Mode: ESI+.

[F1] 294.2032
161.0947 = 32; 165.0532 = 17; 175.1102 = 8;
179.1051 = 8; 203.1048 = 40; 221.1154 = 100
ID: Composition C17H28NO3+; not identified further. Estimated probability 1.00. Elutes at 5.2 min.
Peaks: 221.1154 C13H17O3+ (loss of C4H11N); 179.1051 C11H15O2+; 175.1102 C12H15O+; 165.0532 C9H9O3+; 161.0947 C11H13O+

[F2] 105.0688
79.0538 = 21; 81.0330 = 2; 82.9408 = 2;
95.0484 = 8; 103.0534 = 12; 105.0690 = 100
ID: Composition C8H9+; not identified further. Estimated probability 1.00. Elutes at 5.1 min.
Peaks: 105.0690 C8H9+ precursor; 79.0538 C6H7+ (loss of C2H2)

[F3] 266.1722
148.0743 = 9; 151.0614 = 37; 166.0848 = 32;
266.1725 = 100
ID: C15H24NO3+; most likely C15H23NO3 as [M+H]+. No structure assigned. Likely class: Benzene and substituted derivatives. Estimated probability 1.00. Elutes at 5.0 min.
Peaks: 266.1725 C15H24NO3+ precursor; 166.0848 C9H12NO2+; 151.0614 C8H9NO2+•; 148.0743 C9H10NO+
Candidates for C15H23NO3 [M+H]+, with the chance of each: 2-butoxyethyl 4-(dimethylamino)benzoate, CCCCOCCOC(=O)c1ccc(N(C)C)cc1 0.46; 6-hydroxyhexyl 4-(dimethylamino)benzoate, CN(C)c1ccc(C(=O)OCCCCCCO)cc1 0.23; other 0.31

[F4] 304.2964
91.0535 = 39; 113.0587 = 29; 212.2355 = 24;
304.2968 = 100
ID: [M]+ of C21H38N: Benzododecinium, CCCCCCCCCCCC[N+](C)(C)Cc1ccccc1, or an isomer much like it. Estimated probability 0.96. Elutes at 5.0 min.
Peaks: 304.2968 C21H38N+ precursor; 212.2355 C14H30N+ (loss of C7H8); 91.0535 C7H7+
Candidates for C21H38N [M]+, with the chance of each: Benzododecinium, CCCCCCCCCCCC[N+](C)(C)Cc1ccccc1 0.96; other 0.04

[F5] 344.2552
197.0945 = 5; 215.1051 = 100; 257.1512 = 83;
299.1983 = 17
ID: Ion formula probably C22H34NO2+. Estimated probability 0.81. Elutes at 4.9 min.
Peaks: 299.1983 C20H27O2+ (loss of C2H7N); 257.1512 C17H21O2+ (loss of C5H13N); 215.1051 C14H15O2+

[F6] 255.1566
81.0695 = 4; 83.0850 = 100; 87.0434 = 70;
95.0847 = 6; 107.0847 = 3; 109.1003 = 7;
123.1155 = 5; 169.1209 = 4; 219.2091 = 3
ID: Composition C14H23O4+; not identified further. Estimated probability 1.00. Elutes at 5.2 min.
Peaks: 123.1155 C9H15+; 109.1003 C8H13+; 95.0847 C7H11+; 87.0434 C4H7O2+; 83.0850 C6H11+

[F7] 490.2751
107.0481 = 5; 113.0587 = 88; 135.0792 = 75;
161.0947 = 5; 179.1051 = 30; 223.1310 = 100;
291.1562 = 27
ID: C27H40NO7+; most likely C27H36O7 as [M+NH4]+. No structure assigned. Estimated probability 0.96. Elutes at 4.9 min.
Peaks: 291.1562 C17H23O4+; 223.1310 C13H19O3+; 179.1051 C11H15O2+; 161.0947 C11H13O+; 135.0792 C9H11O+; 113.0587 C6H9O2+; 107.0481 C7H7O+

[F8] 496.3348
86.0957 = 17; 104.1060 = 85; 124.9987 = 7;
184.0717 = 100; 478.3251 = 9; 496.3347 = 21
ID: LPC 16:0, C24H50NO7P, [M+H]+; lysophosphatidylcholine by its class-specific fragments. Elutes at 5.0 min.
Peaks: 496.3347 C24H51NO7P+ precursor; 478.3251 C24H49NO6P+ (loss of H2O); 184.0717 C5H15NO4P+; 124.9987 C2H6O4P+; 104.1060 C5H14NO+; 86.0957 C5H12N+

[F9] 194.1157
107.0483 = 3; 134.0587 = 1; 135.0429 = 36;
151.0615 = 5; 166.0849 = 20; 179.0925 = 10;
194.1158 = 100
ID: Composition C11H16NO2+; not identified further. Estimated probability 1.00. Elutes at 5.2 min.
Peaks: 194.1158 C11H16NO2+ precursor; 179.0925 C10H13NO2+•; 166.0849 C9H12NO2+ (loss of C2H4); 151.0615 C8H9NO2+•; 135.0429 C8H7O2+ (loss of C3H9N); 134.0587 C8H8NO+ (loss of C3H8O); 107.0483 C7H7O+ (loss of C4H9NO)
Candidates, with the chance of each: Ethyl 4-(dimethylamino)benzoate, CCOC(=O)c1ccc(N(C)C)cc1 as [M+H]+ 0.24; 2-ethoxy-4-[1-hydroxy-2-(methylamino)ethyl]phenol, CCOc1cc(C(O)CNC)ccc1O as [M+H-H2O]+ 0.07; other 0.69

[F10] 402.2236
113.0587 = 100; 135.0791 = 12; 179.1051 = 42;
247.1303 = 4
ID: C23H32NO5+; most likely C23H28O5 as [M+NH4]+. No structure assigned. Likely class: Benzene and substituted derivatives. Estimated probability 0.99. Elutes at 5.0 min.
Peaks: 247.1303 C15H19O3+; 179.1051 C11H15O2+; 135.0791 C9H11O+; 113.0587 C6H9O2+
Candidates for C23H28O5 [M+NH4]+, with the chance of each: C=C(C)C(=O)OCCOc1ccc(C(C)(C)c2ccc(OCCO)cc2)cc1 (in silico) 0.20; other 0.80

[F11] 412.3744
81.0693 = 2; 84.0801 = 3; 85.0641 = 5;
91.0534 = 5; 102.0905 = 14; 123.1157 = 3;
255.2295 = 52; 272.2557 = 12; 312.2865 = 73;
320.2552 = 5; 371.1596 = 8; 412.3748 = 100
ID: C25H50NO3+; most likely C25H49NO3 as [M+H]+. No structure assigned. Likely class: Fatty Acyls. Estimated probability 0.90. Elutes at 5.2 min.
Peaks: 412.3748 C25H50NO3+ precursor; 312.2865 C19H38NO2+; 272.2557 C16H34NO2+; 255.2295 C16H31O2+; 123.1157 C9H15+; 102.0905 C5H12NO+; 91.0534 C7H7+; 85.0641 C5H9O+
Candidates for C25H49NO3 [M+H]+, with the chance of each: CCCCCCCCCCCCCC(=O)OCCN1C(C)(C)CC(O)CC1(C)C (in silico) 0.18; other 0.82

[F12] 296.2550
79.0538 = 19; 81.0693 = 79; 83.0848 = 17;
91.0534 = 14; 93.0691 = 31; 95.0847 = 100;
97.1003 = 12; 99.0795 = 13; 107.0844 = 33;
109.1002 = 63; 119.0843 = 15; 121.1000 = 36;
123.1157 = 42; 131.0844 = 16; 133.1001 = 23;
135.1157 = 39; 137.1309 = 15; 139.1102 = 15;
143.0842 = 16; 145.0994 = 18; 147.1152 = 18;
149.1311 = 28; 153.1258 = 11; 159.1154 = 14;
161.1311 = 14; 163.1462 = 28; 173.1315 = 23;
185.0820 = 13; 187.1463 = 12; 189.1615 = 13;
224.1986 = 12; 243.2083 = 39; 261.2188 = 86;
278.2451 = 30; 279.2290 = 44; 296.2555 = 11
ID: Composition C18H34NO2+; not identified further. Estimated probability 1.00. Elutes at 5.0 min.
Peaks: 296.2555 C18H34NO2+ precursor; 279.2290 C18H31O2+ (loss of NH3); 278.2451 C18H32NO+ (loss of H2O); 261.2188 C18H29O+ (loss of H2O + NH3); 243.2083 C18H27+ (loss of 2 H2O + NH3); 224.1986 C14H26NO+ (loss of C4H8O); 163.1462 C12H19+; 161.1311 C12H17+; 159.1154 C12H15+; 153.1258 C10H17O+; 149.1311 C11H17+; 147.1152 C11H15+; 145.0994 C11H13+; 143.0842 C11H11+; 139.1102 C9H15O+; 137.1309 C10H17+; 135.1157 C10H15+; 133.1001 C10H13+; 131.0844 C10H11+; 123.1157 C9H15+; 121.1000 C9H13+; 119.0843 C9H11+; 109.1002 C8H13+; 107.0844 C8H11+; 99.0795 C6H11O+; 97.1003 C7H13+; 95.0847 C7H11+; 93.0691 C7H9+; 91.0534 C7H7+; 83.0848 C6H11+; 81.0693 C6H9+; 79.0538 C6H7+

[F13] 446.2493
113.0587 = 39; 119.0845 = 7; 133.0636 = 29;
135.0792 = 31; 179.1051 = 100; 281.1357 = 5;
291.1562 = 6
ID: Composition C25H36NO6+; not identified further. Likely class: Benzene and substituted derivatives. Estimated probability 0.95. Elutes at 4.9 min.
Peaks: 291.1562 C17H23O4+; 281.1357 C15H21O5+; 179.1051 C11H15O2+; 135.0792 C9H11O+; 133.0636 C9H9O+; 119.0845 C9H11+; 113.0587 C6H9O2+

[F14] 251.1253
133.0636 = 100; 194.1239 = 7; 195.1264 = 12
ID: C14H19O4+; most likely C14H18O4 as [M+H]+. No structure assigned. Likely class: Benzene and substituted derivatives. Estimated probability 0.96. Elutes at 5.1 min.
Peaks: 133.0636 C9H9O+

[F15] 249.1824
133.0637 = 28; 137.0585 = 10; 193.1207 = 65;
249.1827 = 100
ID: Composition C16H25O2+; not identified further. Estimated probability 1.00. Elutes at 5.2 min.
Peaks: 249.1827 C16H25O2+ precursor; 193.1207 C12H17O2+ (loss of C4H8); 137.0585 C8H9O2+; 133.0637 C9H9O+

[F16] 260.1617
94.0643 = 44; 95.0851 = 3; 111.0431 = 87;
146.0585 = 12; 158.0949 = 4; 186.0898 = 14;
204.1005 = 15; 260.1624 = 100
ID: Composition C16H22NO2+; not identified further. Estimated probability 0.99. Elutes at 4.9 min.
Peaks: 260.1624 C16H22NO2+ precursor; 204.1005 C12H14NO2+ (loss of C4H8); 186.0898 C12H12NO+ (loss of C4H10O); 158.0949 C11H12N+; 146.0585 C9H8NO+; 111.0431 C6H7O2+; 94.0643 C6H8N+

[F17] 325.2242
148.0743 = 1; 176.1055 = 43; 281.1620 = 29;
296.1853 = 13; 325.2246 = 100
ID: Composition C21H29N2O+; not identified further. Likely class: Benzene and substituted derivatives. Estimated probability 1.00. Elutes at 5.2 min.
Peaks: 325.2246 C21H29N2O+ precursor; 296.1853 C19H24N2O+•; 281.1620 C18H21N2O+ (loss of C3H8); 176.1055 C11H14NO+

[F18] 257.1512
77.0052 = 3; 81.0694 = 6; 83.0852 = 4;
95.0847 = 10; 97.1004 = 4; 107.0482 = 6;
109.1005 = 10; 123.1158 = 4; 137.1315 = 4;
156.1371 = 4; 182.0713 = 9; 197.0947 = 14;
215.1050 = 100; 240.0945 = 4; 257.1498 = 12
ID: Composition C17H21O2+; not identified further. Estimated probability 1.00. Elutes at 4.9 min.
Peaks: 257.1498 C17H21O2+ precursor; 215.1050 C14H15O2+ (loss of C3H6); 197.0947 C14H13O+ (loss of C3H8O); 123.1158 C9H15+; 109.1005 C8H13+; 107.0482 C7H7O+; 97.1004 C7H13+; 95.0847 C7H11+; 83.0852 C6H11+; 81.0694 C6H9+

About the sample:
Sample origin: Homo sapiens
Mass spectrometer: Q Exactive
Method: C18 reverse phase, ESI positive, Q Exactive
Extract: methanol-water (1:1)
Material: tooth powder
Clinical group: no disease reported
Study: phase2 1000 teeth
